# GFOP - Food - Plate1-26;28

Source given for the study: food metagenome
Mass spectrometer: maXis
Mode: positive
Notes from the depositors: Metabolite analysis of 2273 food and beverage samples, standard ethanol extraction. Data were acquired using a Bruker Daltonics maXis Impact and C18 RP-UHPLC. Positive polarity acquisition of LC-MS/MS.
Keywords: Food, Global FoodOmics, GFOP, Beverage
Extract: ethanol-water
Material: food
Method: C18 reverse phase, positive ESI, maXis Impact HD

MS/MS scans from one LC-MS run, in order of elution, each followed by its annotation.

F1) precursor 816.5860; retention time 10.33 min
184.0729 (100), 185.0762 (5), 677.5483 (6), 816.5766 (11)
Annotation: ether phosphatidylcholine; PC O-40:8; C48H82NO7P; [M+H]+.
Peak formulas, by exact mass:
  m/z 184.0729 C5H15NO4P+

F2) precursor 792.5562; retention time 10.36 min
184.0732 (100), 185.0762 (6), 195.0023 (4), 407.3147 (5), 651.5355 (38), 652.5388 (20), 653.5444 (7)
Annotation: Ion formula C45H79NO8P+; adduct and structure open. Likely class: Glycerophospholipids.
Peak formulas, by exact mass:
  m/z 184.0732 C5H15NO4P+
  m/z 407.3147 C25H43O4+
  m/z 651.5355 C43H71O4+ loss of C2H8NO4P

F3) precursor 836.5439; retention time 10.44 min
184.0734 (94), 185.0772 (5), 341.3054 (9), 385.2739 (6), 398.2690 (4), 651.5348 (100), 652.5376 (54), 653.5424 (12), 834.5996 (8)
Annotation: phosphatidylserine; PS 40:6; C46H78NO10P; [M+H]+. Sum composition; the individual chains are not resolved.
Peak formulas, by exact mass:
  m/z 341.3054 C21H41O3+
  m/z 385.2739 C25H37O3+
  m/z 398.2690 C25H36NO3+

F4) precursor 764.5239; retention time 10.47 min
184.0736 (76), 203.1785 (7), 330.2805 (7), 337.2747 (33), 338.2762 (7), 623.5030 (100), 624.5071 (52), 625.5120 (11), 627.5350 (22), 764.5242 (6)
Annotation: Ion formula C43H75NO8P+; adduct and structure open. Likely class: Glycerophospholipids.
Peak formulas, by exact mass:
  m/z 184.0736 C5H15NO4P+
  m/z 203.1785 C15H23+
  m/z 330.2805 C22H36NO+
  m/z 337.2747 C21H37O3+
  m/z 623.5030 C41H67O4+ loss of C2H8NO4P
  m/z 627.5350 C41H71O4+ loss of C2H4NO4P
  m/z 764.5242 C43H75NO8P+ precursor

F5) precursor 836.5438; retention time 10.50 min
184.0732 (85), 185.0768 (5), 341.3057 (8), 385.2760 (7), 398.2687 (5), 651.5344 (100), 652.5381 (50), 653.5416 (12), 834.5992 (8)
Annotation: Fragments are those of a phosphatidylserine. Mass fits PS 40:6, C46H78NO10P, as [M+H]+.
Peak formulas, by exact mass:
  m/z 341.3057 C21H41O3+
  m/z 398.2687 C25H36NO3+

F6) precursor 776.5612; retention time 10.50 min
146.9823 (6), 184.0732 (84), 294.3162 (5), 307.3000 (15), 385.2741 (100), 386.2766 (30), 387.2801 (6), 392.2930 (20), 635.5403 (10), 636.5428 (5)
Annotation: Ion formula C45H79NO7P+; adduct and structure open. Likely class: Glycerophospholipids.
Peak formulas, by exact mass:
  m/z 184.0732 C5H15NO4P+
  m/z 294.3162 C20H40N+
  m/z 307.3000 C21H39O+
  m/z 385.2741 C25H37O3+
  m/z 392.2930 C20H43NO4P+
  m/z 635.5403 C43H71O3+ loss of C2H8NO4P

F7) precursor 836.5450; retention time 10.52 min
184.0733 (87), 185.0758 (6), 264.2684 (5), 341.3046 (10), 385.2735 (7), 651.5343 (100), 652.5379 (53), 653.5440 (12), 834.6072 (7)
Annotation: PS 40:6, C46H78NO10P, [M+H]+; phosphatidylserine by its class-specific fragments.
Peak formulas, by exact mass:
  m/z 264.2684 C18H34N+
  m/z 341.3046 C21H41O3+
  m/z 385.2735 C25H37O3+

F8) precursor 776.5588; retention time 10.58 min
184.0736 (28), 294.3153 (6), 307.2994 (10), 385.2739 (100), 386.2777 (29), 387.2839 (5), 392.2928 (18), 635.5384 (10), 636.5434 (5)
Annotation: Ion formula C45H79NO7P+; adduct and structure open. Likely class: Glycerophospholipids.
Peak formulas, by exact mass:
  m/z 184.0736 C5H15NO4P+
  m/z 294.3153 C20H40N+
  m/z 307.2994 C21H39O+
  m/z 385.2739 C25H37O3+
  m/z 392.2928 C20H43NO4P+

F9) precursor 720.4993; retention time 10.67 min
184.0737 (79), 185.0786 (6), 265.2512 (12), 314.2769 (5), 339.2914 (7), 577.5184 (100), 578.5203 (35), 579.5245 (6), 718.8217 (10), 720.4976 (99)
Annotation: Formula only (level 4): ion C41H71NO7P+; adduct uncertain.
Peak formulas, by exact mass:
  m/z 184.0737 C5H15NO4P+
  m/z 577.5184 C37H69O4+ loss of C4H2NO3P
  m/z 720.4976 C41H71NO7P+ precursor

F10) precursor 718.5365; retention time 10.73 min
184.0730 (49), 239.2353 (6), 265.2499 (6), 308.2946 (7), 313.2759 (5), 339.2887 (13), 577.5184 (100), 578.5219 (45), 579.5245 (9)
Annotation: Ion formula C39H77NO8P+; adduct and structure open. Likely class: Glycerophospholipids.
Peak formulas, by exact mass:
  m/z 184.0730 C5H15NO4P+
  m/z 308.2946 C20H38NO+
  m/z 339.2887 C21H39O3+
  m/z 577.5184 C37H69O4+ loss of C2H8NO4P

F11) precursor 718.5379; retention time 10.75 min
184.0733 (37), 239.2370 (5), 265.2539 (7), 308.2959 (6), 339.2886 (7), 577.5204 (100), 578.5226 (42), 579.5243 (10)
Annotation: Ion formula C39H77NO8P+; adduct and structure open. Likely class: Glycerophospholipids.
Peak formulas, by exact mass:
  m/z 184.0733 C5H15NO4P+
  m/z 239.2370 C16H31O+
  m/z 308.2959 C20H38NO+
  m/z 339.2886 C21H39O3+
  m/z 577.5204 C37H69O4+ loss of C2H8NO4P

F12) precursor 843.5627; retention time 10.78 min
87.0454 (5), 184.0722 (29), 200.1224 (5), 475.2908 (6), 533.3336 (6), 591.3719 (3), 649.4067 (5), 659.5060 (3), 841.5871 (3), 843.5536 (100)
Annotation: Not annotated.

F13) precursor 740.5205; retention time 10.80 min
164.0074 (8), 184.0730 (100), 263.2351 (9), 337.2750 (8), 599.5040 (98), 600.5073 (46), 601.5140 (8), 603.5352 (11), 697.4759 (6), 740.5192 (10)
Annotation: Ion formula C41H75NO8P+; adduct and structure open. Likely class: Glycerophospholipids.
Peak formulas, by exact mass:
  m/z 184.0730 C5H15NO4P+
  m/z 337.2750 C21H37O3+
  m/z 599.5040 C39H67O4+ loss of C2H8NO4P
  m/z 603.5352 C39H71O4+ loss of C2H4NO4P
  m/z 740.5192 C41H75NO8P+ precursor

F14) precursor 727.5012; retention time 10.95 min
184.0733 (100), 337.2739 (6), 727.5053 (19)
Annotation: Unassigned.

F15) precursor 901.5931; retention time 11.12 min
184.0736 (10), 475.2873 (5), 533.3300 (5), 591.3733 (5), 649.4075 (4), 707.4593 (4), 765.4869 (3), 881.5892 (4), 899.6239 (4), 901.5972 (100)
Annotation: No annotation.

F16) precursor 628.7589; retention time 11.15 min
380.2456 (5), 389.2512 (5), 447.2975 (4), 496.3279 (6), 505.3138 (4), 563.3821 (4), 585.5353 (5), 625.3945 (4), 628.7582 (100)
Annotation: No confident match or formula.

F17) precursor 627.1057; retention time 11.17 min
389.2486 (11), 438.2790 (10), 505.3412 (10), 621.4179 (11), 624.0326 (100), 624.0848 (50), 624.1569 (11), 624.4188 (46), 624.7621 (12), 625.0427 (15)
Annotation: No confident match or formula.

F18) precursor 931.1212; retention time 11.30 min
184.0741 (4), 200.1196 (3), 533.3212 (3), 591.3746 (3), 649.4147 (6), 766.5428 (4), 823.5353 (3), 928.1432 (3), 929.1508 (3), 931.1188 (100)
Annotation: Unassigned.

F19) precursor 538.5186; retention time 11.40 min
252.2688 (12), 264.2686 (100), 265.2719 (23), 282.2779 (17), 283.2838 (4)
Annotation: Fragments are those of a ceramide. Mass fits Cer 18:1;O2/16:0, C34H67NO3, as [M+H]+.
Peak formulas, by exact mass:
  m/z 252.2688 C17H34N+
  m/z 264.2686 C18H34N+
  m/z 282.2779 C18H36NO+

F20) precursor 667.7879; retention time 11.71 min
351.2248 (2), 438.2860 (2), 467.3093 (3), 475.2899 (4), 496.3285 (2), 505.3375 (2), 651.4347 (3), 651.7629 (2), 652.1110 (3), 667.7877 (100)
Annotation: No confident match or formula.

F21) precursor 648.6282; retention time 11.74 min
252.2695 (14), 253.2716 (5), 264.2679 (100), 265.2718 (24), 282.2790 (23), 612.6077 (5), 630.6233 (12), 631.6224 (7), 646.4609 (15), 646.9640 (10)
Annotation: Head-group and chain ions give ceramide: Cer 18:1;O2/24:1, C42H81NO3, [M+H]+.
Peak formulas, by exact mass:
  m/z 252.2695 C17H34N+
  m/z 264.2679 C18H34N+
  m/z 282.2790 C18H36NO+
  m/z 612.6077 C42H78NO+ loss of 2 H2O

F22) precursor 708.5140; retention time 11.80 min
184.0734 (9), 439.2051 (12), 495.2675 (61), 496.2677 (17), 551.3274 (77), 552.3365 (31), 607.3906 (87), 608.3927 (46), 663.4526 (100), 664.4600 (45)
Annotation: No confident match or formula.

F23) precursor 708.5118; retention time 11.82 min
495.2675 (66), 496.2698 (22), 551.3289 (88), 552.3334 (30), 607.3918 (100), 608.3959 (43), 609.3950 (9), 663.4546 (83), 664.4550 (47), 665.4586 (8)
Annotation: Not annotated.

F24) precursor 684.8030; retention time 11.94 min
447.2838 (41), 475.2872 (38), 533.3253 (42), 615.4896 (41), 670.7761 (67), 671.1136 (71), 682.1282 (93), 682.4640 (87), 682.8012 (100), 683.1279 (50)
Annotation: Unknown.

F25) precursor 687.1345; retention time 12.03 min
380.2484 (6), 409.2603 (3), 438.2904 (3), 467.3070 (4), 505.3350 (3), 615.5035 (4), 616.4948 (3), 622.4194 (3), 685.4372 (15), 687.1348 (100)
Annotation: No annotation.

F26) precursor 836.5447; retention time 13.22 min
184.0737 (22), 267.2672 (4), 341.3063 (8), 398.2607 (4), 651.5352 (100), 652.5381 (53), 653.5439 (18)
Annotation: phosphatidylserine; PS 40:6; C46H78NO10P; [M+H]+.
Peak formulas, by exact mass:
  m/z 267.2672 C18H35O+
  m/z 341.3063 C21H41O3+
  m/z 651.5352 C43H71O4+ loss of C3H8NO6P
